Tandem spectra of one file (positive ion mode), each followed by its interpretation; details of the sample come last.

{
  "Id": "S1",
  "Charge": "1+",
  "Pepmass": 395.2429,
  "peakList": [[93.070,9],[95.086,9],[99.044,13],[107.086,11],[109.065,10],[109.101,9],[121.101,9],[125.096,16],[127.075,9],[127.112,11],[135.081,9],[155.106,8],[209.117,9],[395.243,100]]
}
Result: Best ion formula, uncertain: C22H35O6+. Observed at 3.4 min.
Peaks:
93.070 C7H9+
95.086 C7H11+
99.044 C5H7O2+
107.086 C8H11+
109.065 C7H9O+
109.101 C8H13+
127.075 C7H11O2+
127.112 C8H15O+
155.106 C9H15O2+
209.117 C12H17O3+
395.243 C22H35O6+ (precursor)

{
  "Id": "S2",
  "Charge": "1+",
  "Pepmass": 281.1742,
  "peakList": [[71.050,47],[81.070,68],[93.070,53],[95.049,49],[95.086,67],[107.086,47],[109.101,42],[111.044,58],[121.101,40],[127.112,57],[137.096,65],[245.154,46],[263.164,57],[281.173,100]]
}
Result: Not annotated. Observed at 3.5 min.

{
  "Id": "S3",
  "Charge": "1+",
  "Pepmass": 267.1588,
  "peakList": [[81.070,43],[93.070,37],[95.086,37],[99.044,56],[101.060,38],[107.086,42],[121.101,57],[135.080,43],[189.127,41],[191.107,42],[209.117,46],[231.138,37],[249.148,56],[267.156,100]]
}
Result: No annotation. Observed at 3.3 min.

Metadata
Source: Homo sapiens
MS platform: Q Exactive
Preparation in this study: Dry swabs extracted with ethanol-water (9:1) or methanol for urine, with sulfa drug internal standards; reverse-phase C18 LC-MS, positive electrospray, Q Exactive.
Extract: ethanol-water (9:1)
Clinical group: healthy
Material: arm skin
Method: C18 positive ESI, Q Exactive
Dataset: Amerindians UrbanizationGradient
